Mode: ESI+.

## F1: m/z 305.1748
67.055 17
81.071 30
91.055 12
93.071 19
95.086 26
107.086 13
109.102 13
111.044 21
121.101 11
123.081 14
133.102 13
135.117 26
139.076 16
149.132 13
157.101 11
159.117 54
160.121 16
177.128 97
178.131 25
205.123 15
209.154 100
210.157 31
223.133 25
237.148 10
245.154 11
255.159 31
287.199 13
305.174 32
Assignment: Ion formula C18H25O4+; adduct and structure open. Confidence 0.99. Retention time: 10.4 min.
Peak assignments: 67.055 C5H7+; 81.071 C6H9+; 91.055 C7H7+; 93.071 C7H9+; 95.086 C7H11+; 107.086 C8H11+; 109.102 C8H13+; 111.044 C6H7O2+; 135.117 C10H15+; 139.076 C8H11O2+; 149.132 C11H17+; 157.101 C12H13+; 159.117 C12H15+; 177.128 C12H17O+; 205.123 C13H17O2+; 209.154 C13H21O2+ (C5H4O2 lost); 237.148 C14H21O3+ (C4H4O lost); 245.154 C16H21O2+ (C2H4O2 lost); 255.159 C14H23O4+ (C4H2 lost); 305.174 precursor

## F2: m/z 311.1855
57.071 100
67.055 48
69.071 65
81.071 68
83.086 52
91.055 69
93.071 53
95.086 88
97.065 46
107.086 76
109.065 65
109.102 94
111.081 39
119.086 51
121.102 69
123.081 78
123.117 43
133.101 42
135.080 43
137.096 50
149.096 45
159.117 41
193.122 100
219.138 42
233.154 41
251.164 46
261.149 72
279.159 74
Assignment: Ion formula C17H27O5+; adduct and structure open. Confidence 0.99. Retention time: 10.3 min.
Peak assignments: 57.071 C4H9+; 67.055 C5H7+; 69.071 C5H9+; 81.071 C6H9+; 83.086 C6H11+; 91.055 C7H7+; 93.071 C7H9+; 95.086 C7H11+; 97.065 C6H9O+; 107.086 C8H11+; 109.065 C7H9O+; 109.102 C8H13+; 111.081 C7H11O+; 119.086 C9H11+; 123.117 C9H15+; 135.080 C9H11O+; 137.096 C9H13O+; 149.096 C10H13O+; 159.117 C12H15+; 193.122 C12H17O2+; 219.138 C14H19O2+ (C3H8O3 lost); 233.154 C15H21O2+ (C2H6O3 lost); 251.164 C15H23O3+ (C2H4O2 lost); 261.149 C16H21O3+ (CH6O2 lost); 279.159 C16H23O4+ (CH4O lost)

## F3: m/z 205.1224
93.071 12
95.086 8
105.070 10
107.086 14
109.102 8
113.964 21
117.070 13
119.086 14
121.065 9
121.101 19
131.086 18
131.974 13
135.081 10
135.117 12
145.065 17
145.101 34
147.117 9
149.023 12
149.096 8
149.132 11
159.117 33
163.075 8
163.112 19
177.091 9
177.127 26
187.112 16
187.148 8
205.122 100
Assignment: Ion formula C13H17O2+; adduct and structure open. Confidence 1.00. Retention time: 10.4 min.
Peak assignments: 93.071 C7H9+; 95.086 C7H11+; 105.070 C8H9+; 107.086 C8H11+ (C5H6O2 lost); 109.102 C8H13+ (C5H4O2 lost); 117.070 C9H9+ (C4H8O2 lost); 119.086 C9H11+ (C4H6O2 lost); 121.065 C8H9O+ (C5H8O lost); 131.086 C10H11+ (C3H6O2 lost); 135.081 C9H11O+ (C4H6O lost); 135.117 C10H15+ (C3H2O2 lost); 145.065 C10H9O+ (C3H8O lost); 145.101 C11H13+ (C2H4O2 lost); 147.117 C11H15+ (C2H2O2 lost); 149.096 C10H13O+ (C3H4O lost); 149.132 C11H17+ (C2O2 lost); 159.117 C12H15+ (CH2O2 lost); 163.075 C10H11O2+ (C3H6 lost); 163.112 C11H15O+ (C2H2O lost); 177.091 C11H13O2+ (C2H4 lost); 177.127 C12H17O+ (CO lost); 187.112 C13H15O+ (H2O lost); 205.122 precursor

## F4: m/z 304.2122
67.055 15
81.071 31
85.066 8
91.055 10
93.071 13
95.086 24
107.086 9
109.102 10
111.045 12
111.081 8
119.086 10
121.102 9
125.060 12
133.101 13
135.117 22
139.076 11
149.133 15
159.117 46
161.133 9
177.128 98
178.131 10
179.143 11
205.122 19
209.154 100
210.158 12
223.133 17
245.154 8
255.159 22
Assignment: C15H30NO5+; most likely C15H26O5 as [M+NH4]+. No structure assigned. Confidence 0.97. Retention time: 10.3 min.
Peak assignments: 67.055 C5H7+; 81.071 C6H9+; 85.066 C5H9O+; 91.055 C7H7+; 93.071 C7H9+; 95.086 C7H11+; 107.086 C8H11+; 109.102 C8H13+; 111.045 C6H7O2+; 111.081 C7H11O+; 119.086 C9H11+; 125.060 C7H9O2+; 135.117 C10H15+; 139.076 C8H11O2+; 149.133 C11H17+; 159.117 C12H15+; 161.133 C12H17+; 177.128 C12H17O+; 179.143 C12H19O+; 205.122 C13H17O2+ (C2H13NO3 lost); 209.154 C13H21O2+ (C2H9NO3 lost)

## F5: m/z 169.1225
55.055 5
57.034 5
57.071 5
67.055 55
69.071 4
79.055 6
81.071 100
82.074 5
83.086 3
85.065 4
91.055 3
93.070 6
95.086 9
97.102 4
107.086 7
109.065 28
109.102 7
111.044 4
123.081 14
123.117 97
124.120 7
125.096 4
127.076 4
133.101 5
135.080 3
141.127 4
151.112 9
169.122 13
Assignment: Ion formula C10H17O2+; adduct and structure open. Confidence 1.00. Retention time: 10.4 min.
Peak assignments: 55.055 C4H7+; 57.034 C3H5O+; 57.071 C4H9+; 67.055 C5H7+; 79.055 C6H7+ (C4H10O2 lost); 81.071 C6H9+ (C4H8O2 lost); 93.070 C7H9+ (C3H8O2 lost); 95.086 C7H11+ (C3H6O2 lost); 107.086 C8H11+ (C2H6O2 lost); 109.065 C7H9O+ (C3H8O lost); 109.102 C8H13+ (C2H4O2 lost); 111.044 C6H7O2+ (C4H10 lost); 123.117 C9H15+ (CH2O2 lost); 127.076 C7H11O2+ (C3H6 lost); 151.112 C10H15O+ (H2O lost); 169.122 precursor

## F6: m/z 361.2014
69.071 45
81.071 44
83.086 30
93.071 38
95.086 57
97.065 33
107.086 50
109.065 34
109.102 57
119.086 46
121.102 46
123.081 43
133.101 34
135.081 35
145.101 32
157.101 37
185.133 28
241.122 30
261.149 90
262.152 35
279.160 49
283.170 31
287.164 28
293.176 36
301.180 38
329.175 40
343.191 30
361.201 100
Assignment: Ion formula C21H29O5+; adduct and structure open. Confidence 1.00. Retention time: 10.3 min.
Peak assignments: 69.071 C5H9+; 81.071 C6H9+; 83.086 C6H11+; 93.071 C7H9+; 95.086 C7H11+; 97.065 C6H9O+; 107.086 C8H11+; 109.065 C7H9O+; 109.102 C8H13+; 119.086 C9H11+; 135.081 C9H11O+; 145.101 C11H13+; 157.101 C12H13+; 185.133 C14H17+; 261.149 C16H21O3+; 279.160 C16H23O4+ (C5H6O lost); 283.170 C19H23O2+ (C2H6O3 lost); 287.164 C18H23O3+ (C3H6O2 lost); 293.176 C17H25O4+ (C4H4O lost); 301.180 C19H25O3+ (C2H4O2 lost); 329.175 C20H25O4+ (CH4O lost); 343.191 C21H27O4+ (H2O lost); 361.201 precursor

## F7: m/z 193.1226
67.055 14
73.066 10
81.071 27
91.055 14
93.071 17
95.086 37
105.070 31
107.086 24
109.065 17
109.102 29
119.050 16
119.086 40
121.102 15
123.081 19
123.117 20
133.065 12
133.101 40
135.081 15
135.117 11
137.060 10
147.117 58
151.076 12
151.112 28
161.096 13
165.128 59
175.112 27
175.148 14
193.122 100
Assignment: Ion formula C12H17O2+; adduct and structure open. Confidence 1.00. Retention time: 10.4 min.
Peak assignments: 67.055 C5H7+; 73.066 C4H9O+; 81.071 C6H9+; 91.055 C7H7+; 93.071 C7H9+; 95.086 C7H11+ (C5H6O2 lost); 105.070 C8H9+ (C4H8O2 lost); 107.086 C8H11+ (C4H6O2 lost); 109.065 C7H9O+ (C5H8O lost); 109.102 C8H13+ (C4H4O2 lost); 119.050 C8H7O+ (C4H10O lost); 119.086 C9H11+ (C3H6O2 lost); 123.117 C9H15+ (C3H2O2 lost); 133.065 C9H9O+ (C3H8O lost); 135.081 C9H11O+ (C3H6O lost); 135.117 C10H15+ (C2H2O2 lost); 137.060 C8H9O2+ (C4H8 lost); 147.117 C11H15+ (CH2O2 lost); 151.076 C9H11O2+ (C3H6 lost); 151.112 C10H15O+ (C2H2O lost); 161.096 C11H13O+ (CH4O lost); 165.128 C11H17O+ (CO lost); 175.112 C12H15O+ (H2O lost); 193.122 precursor

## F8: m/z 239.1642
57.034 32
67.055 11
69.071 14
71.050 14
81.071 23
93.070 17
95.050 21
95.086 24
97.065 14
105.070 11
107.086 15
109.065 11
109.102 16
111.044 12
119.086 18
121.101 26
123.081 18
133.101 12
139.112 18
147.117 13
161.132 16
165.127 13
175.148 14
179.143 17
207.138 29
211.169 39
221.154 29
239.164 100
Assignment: Ion formula C14H23O3+; adduct and structure open. Confidence 1.00. Retention time: 10.5 min.
Peak assignments: 57.034 C3H5O+; 67.055 C5H7+; 69.071 C5H9+; 71.050 C4H7O+; 81.071 C6H9+; 93.070 C7H9+; 95.050 C6H7O+; 95.086 C7H11+; 97.065 C6H9O+; 105.070 C8H9+; 107.086 C8H11+; 109.065 C7H9O+; 109.102 C8H13+; 111.044 C6H7O2+; 119.086 C9H11+; 139.112 C9H15O+; 147.117 C11H15+ (C3H8O3 lost); 161.132 C12H17+ (C2H6O3 lost); 165.127 C11H17O+ (C3H6O2 lost); 175.148 C13H19+ (CH2O2 + H2O lost); 179.143 C12H19O+ (C2H4O2 lost); 207.138 C13H19O2+ (CH4O lost); 211.169 C13H23O2+ (CO lost); 221.154 C14H21O2+ (H2O lost); 239.164 precursor

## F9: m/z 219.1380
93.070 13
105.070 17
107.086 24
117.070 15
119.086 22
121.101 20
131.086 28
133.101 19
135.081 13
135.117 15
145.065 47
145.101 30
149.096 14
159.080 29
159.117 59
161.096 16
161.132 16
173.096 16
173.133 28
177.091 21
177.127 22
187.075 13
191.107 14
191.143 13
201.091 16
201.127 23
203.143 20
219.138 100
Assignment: Ion formula C14H19O2+; adduct and structure open. Confidence 1.00. Retention time: 10.4 min.
Peak assignments: 93.070 C7H9+; 105.070 C8H9+; 107.086 C8H11+; 117.070 C9H9+; 119.086 C9H11+; 131.086 C10H11+ (C4H8O2 lost); 135.081 C9H11O+ (C5H8O lost); 135.117 C10H15+ (C4H4O2 lost); 145.065 C10H9O+ (C4H10O lost); 145.101 C11H13+ (C3H6O2 lost); 149.096 C10H13O+ (C4H6O lost); 159.080 C11H11O+ (C3H8O lost); 159.117 C12H15+ (C2H4O2 lost); 161.096 C11H13O+ (C3H6O lost); 161.132 C12H17+ (C2H2O2 lost); 173.096 C12H13O+ (C2H6O lost); 173.133 C13H17+ (CH2O2 lost); 177.091 C11H13O2+ (C3H6 lost); 177.127 C12H17O+ (C2H2O lost); 191.107 C12H15O2+ (C2H4 lost); 191.143 C13H19O+ (CO lost); 201.127 C14H17O+ (H2O lost); 219.138 precursor

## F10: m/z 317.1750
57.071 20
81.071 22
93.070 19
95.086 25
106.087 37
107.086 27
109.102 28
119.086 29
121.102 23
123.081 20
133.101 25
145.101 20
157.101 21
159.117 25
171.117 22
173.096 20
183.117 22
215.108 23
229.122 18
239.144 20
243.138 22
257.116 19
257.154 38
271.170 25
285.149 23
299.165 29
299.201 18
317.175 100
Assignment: Ion formula C19H25O4+; adduct and structure open. Confidence 1.00. Retention time: 10.3 min.
Peak assignments: 57.071 C4H9+; 81.071 C6H9+; 93.070 C7H9+; 95.086 C7H11+; 107.086 C8H11+; 109.102 C8H13+; 119.086 C9H11+; 145.101 C11H13+; 157.101 C12H13+; 159.117 C12H15+; 171.117 C13H15+; 173.096 C12H13O+; 183.117 C14H15+; 215.108 C14H15O2+; 229.122 C15H17O2+ (C4H8O2 lost); 239.144 C17H19O+ (C2H6O3 lost); 243.138 C16H19O2+ (C3H6O2 lost); 257.154 C17H21O2+ (C2H4O2 lost); 271.170 C18H23O2+ (CH2O2 lost); 285.149 C18H21O3+ (CH4O lost); 299.165 C19H23O3+ (H2O lost); 317.175 precursor

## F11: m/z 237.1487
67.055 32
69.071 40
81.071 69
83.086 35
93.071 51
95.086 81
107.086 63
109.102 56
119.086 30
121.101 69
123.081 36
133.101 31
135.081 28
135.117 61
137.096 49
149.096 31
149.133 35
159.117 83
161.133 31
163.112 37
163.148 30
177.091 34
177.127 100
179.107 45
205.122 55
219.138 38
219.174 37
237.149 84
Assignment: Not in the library, but it fragments like Eremofortin B (C=C(C)C1CC2(C)C(=CC1=O)C1OC1C(O)C2C) offset by -12.0000 = -C. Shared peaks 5, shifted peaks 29. Ion C14H21O3+, neutral C14H20O3. Treat the relationship as a lead only. Retention time: 10.4 min.
Peak assignments: 69.071 C5H9+; 81.071 C6H9+; 83.086 C6H11+; 93.071 C7H9+; 95.086 C7H11+; 107.086 C8H11+; 109.102 C8H13+; 119.086 C9H11+; 135.081 C9H11O+; 135.117 C10H15+; 137.096 C9H13O+; 149.096 C10H13O+ (C4H8O2 lost); 149.133 C11H17+ (C3H4O3 lost); 159.117 C12H15+ (C2H6O3 lost); 161.133 C12H17+ (C2H4O3 lost); 163.112 C11H15O+ (C3H6O2 lost); 163.148 C12H19+ (C2H2O3 lost); 177.127 C12H17O+ (C2H4O2 lost); 179.107 C11H15O2+ (C3H6O lost); 237.149 precursor

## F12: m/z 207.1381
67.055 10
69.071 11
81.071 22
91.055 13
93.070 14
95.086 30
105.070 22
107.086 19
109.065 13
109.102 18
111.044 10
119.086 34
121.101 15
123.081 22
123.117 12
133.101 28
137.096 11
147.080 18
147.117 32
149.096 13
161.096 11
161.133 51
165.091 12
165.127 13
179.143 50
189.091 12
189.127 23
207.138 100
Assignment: Ion formula C13H19O2+; adduct and structure open. Confidence 1.00. Retention time: 10.4 min.
Peak assignments: 67.055 C5H7+; 69.071 C5H9+; 81.071 C6H9+; 91.055 C7H7+; 93.070 C7H9+; 95.086 C7H11+; 105.070 C8H9+; 107.086 C8H11+; 109.065 C7H9O+ (C6H10O lost); 109.102 C8H13+ (C5H6O2 lost); 111.044 C6H7O2+ (C7H12 lost); 119.086 C9H11+ (C4H8O2 lost); 123.117 C9H15+ (C4H4O2 lost); 137.096 C9H13O+ (C4H6O lost); 147.080 C10H11O+ (C3H8O lost); 147.117 C11H15+ (C2H4O2 lost); 149.096 C10H13O+ (C3H6O lost); 161.096 C11H13O+ (C2H6O lost); 161.133 C12H17+ (CH2O2 lost); 165.091 C10H13O2+ (C3H6 lost); 165.127 C11H17O+ (C2H2O lost); 179.143 C12H19O+ (CO lost); 189.127 C13H17O+ (H2O lost); 207.138 precursor

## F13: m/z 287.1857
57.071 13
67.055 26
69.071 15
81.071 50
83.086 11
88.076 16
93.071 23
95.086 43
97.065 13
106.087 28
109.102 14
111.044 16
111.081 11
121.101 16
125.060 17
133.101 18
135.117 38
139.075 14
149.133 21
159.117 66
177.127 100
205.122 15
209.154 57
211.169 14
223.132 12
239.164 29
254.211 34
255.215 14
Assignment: C15H27O5+; most likely C15H26O5 as [M+H]+. No structure assigned. Confidence 0.97. Retention time: 10.3 min.
Peak assignments: 57.071 C4H9+; 67.055 C5H7+; 69.071 C5H9+; 81.071 C6H9+; 83.086 C6H11+; 93.071 C7H9+; 95.086 C7H11+; 97.065 C6H9O+; 109.102 C8H13+; 111.044 C6H7O2+; 111.081 C7H11O+; 125.060 C7H9O2+; 135.117 C10H15+; 139.075 C8H11O2+; 149.133 C11H17+; 159.117 C12H15+; 177.127 C12H17O+; 205.122 C13H17O2+ (C2H10O3 lost); 209.154 C13H21O2+ (C2H6O3 lost); 211.169 C13H23O2+ (C2H4O3 lost); 239.164 C14H23O3+ (CH4O2 lost)

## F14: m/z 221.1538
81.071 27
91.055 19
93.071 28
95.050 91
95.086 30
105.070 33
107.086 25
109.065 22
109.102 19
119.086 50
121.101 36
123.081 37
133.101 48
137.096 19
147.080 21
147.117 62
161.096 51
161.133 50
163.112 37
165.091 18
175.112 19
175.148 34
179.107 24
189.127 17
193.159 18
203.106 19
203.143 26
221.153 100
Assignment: Ion formula C14H21O2+; adduct and structure open. Confidence 1.00. Retention time: 10.4 min.
Peak assignments: 81.071 C6H9+; 91.055 C7H7+; 93.071 C7H9+; 95.050 C6H7O+; 95.086 C7H11+; 105.070 C8H9+; 107.086 C8H11+; 109.065 C7H9O+; 109.102 C8H13+; 119.086 C9H11+; 137.096 C9H13O+ (C5H8O lost); 147.080 C10H11O+ (C4H10O lost); 147.117 C11H15+ (C3H6O2 lost); 161.096 C11H13O+ (C3H8O lost); 161.133 C12H17+ (C2H4O2 lost); 163.112 C11H15O+ (C3H6O lost); 165.091 C10H13O2+ (C4H8 lost); 175.112 C12H15O+ (C2H6O lost); 175.148 C13H19+ (CH2O2 lost); 179.107 C11H15O2+ (C3H6 lost); 189.127 C13H17O+ (CH4O lost); 193.159 C13H21O+ (CO lost); 203.143 C14H19O+ (H2O lost); 221.153 precursor

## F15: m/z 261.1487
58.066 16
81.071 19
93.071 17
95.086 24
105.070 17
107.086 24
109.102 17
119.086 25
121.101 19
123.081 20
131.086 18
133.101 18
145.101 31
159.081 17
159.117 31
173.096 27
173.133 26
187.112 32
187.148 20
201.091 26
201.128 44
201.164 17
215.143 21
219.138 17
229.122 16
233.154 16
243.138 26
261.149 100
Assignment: Ion formula C16H21O3+; adduct and structure open. Confidence 1.00. Retention time: 10.3 min.
Peak assignments: 81.071 C6H9+; 93.071 C7H9+; 95.086 C7H11+; 105.070 C8H9+; 107.086 C8H11+; 109.102 C8H13+; 119.086 C9H11+; 131.086 C10H11+; 145.101 C11H13+; 159.081 C11H11O+; 159.117 C12H15+; 173.096 C12H13O+ (C4H8O2 lost); 173.133 C13H17+ (C3H4O3 lost); 187.112 C13H15O+ (C3H6O2 lost); 187.148 C14H19+ (C2H2O3 lost); 201.091 C13H13O2+ (C3H8O lost); 201.128 C14H17O+ (C2H4O2 lost); 215.143 C15H19O+ (CH2O2 lost); 219.138 C14H19O2+ (C2H2O lost); 233.154 C15H21O2+ (CO lost); 243.138 C16H19O2+ (H2O lost); 261.149 precursor

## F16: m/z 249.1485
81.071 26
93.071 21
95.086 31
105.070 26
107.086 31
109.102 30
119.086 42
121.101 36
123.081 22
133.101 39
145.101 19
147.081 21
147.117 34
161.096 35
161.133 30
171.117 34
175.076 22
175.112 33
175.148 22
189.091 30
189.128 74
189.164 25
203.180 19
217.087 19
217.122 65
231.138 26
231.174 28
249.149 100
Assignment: Ion formula C15H21O3+; adduct and structure open. Confidence 1.00. Retention time: 10.5 min.
Peak assignments: 81.071 C6H9+; 93.071 C7H9+; 95.086 C7H11+; 105.070 C8H9+; 107.086 C8H11+; 109.102 C8H13+; 119.086 C9H11+; 145.101 C11H13+; 147.081 C10H11O+; 147.117 C11H15+; 161.096 C11H13O+ (C4H8O2 lost); 161.133 C12H17+ (C3H4O3 lost); 171.117 C13H15+ (C2H6O3 lost); 175.076 C11H11O2+ (C4H10O lost); 175.112 C12H15O+ (C3H6O2 lost); 175.148 C13H19+ (C2H2O3 lost); 189.091 C12H13O2+ (C3H8O lost); 189.128 C13H17O+ (C2H4O2 lost); 217.122 C14H17O2+ (CH4O lost); 231.138 C15H19O2+ (H2O lost); 249.149 precursor

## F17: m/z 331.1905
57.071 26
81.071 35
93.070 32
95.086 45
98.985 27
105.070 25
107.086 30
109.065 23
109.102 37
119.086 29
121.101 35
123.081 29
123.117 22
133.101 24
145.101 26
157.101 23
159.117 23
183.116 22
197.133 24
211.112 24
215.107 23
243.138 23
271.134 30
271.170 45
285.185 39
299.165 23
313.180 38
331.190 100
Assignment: Ion formula C20H27O4+; adduct and structure open. Confidence 1.00. Retention time: 10.4 min.
Peak assignments: 57.071 C4H9+; 81.071 C6H9+; 93.070 C7H9+; 95.086 C7H11+; 105.070 C8H9+; 107.086 C8H11+; 109.065 C7H9O+; 109.102 C8H13+; 119.086 C9H11+; 123.117 C9H15+; 145.101 C11H13+; 157.101 C12H13+; 159.117 C12H15+; 197.133 C15H17+; 211.112 C15H15O+; 215.107 C14H15O2+; 243.138 C16H19O2+ (C4H8O2 lost); 271.134 C17H19O3+ (C3H8O lost); 271.170 C18H23O2+ (C2H4O2 lost); 285.185 C19H25O2+ (CH2O2 lost); 299.165 C19H23O3+ (CH4O lost); 313.180 C20H25O3+ (H2O lost); 331.190 precursor

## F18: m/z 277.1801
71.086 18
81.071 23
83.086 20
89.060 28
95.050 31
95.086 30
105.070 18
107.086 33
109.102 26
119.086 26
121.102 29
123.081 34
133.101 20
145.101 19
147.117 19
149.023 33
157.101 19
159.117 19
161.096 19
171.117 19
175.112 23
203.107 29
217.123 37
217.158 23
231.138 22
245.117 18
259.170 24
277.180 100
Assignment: Ion formula C17H25O3+; adduct and structure open. Likely class: Prenol lipids. Confidence 1.00. Retention time: 10.3 min.
Peak assignments: 71.086 C5H11+; 81.071 C6H9+; 83.086 C6H11+; 95.050 C6H7O+; 95.086 C7H11+; 105.070 C8H9+; 107.086 C8H11+; 109.102 C8H13+; 119.086 C9H11+; 145.101 C11H13+; 147.117 C11H15+; 149.023 C8H5O3+; 157.101 C12H13+; 159.117 C12H15+; 161.096 C11H13O+; 171.117 C13H15+; 175.112 C12H15O+; 203.107 C13H15O2+ (C4H10O lost); 217.123 C14H17O2+ (C3H8O lost); 231.138 C15H19O2+ (C2H6O lost); 259.170 C17H23O2+ (H2O lost); 277.180 precursor

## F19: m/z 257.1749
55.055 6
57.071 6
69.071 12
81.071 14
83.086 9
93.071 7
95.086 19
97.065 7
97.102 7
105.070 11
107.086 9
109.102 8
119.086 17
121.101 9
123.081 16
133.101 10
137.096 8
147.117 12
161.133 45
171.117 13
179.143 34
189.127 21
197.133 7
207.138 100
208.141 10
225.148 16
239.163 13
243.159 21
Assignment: C14H25O4+; most likely C14H24O4 as [M+H]+. No structure assigned. Confidence 0.96. Retention time: 10.4 min.
Peak assignments: 55.055 C4H7+; 57.071 C4H9+; 69.071 C5H9+; 81.071 C6H9+; 83.086 C6H11+; 93.071 C7H9+; 95.086 C7H11+; 97.065 C6H9O+; 97.102 C7H13+; 105.070 C8H9+; 107.086 C8H11+; 109.102 C8H13+; 119.086 C9H11+; 137.096 C9H13O+; 147.117 C11H15+; 161.133 C12H17+ (C2H8O4 lost); 171.117 C13H15+ (CH10O4 lost); 179.143 C12H19O+ (C2H6O3 lost); 189.127 C13H17O+ (CH8O3 lost); 207.138 C13H19O2+ (CH6O2 lost); 225.148 C13H21O3+ (CH4O lost); 243.159 C13H23O4+ (CH2 lost)

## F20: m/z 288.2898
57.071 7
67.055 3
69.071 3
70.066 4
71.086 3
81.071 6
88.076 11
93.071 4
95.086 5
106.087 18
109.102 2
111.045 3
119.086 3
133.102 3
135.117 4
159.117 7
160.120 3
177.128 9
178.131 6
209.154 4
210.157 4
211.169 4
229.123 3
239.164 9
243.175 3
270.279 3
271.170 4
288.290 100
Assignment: Ion formula C17H38NO2+; adduct and structure open. Confidence 0.99. Retention time: 10.3 min.
Peak assignments: 57.071 C4H9+; 67.055 C5H7+; 69.071 C5H9+; 70.066 C4H8N+; 71.086 C5H11+; 81.071 C6H9+; 88.076 C4H10NO+; 93.071 C7H9+; 95.086 C7H11+; 106.087 C4H12NO2+; 109.102 C8H13+; 135.117 C10H15+; 288.290 precursor
Possible structures for C17H34O2 [M+NH4]+ (probability): Methyl hexadecanoate, CCCCCCCCCCCCCCCC(=O)OC (0.30); FA 17:0, CCCCCCCCCCCCCCCCC(=O)O (0.19); none of these (0.51)

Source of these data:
Listed for the study as a whole: Synechococcus, environmental samples
MS platform: Q Exactive
Run details: material: marine DOM; method: Neg mode, MS1
Dataset: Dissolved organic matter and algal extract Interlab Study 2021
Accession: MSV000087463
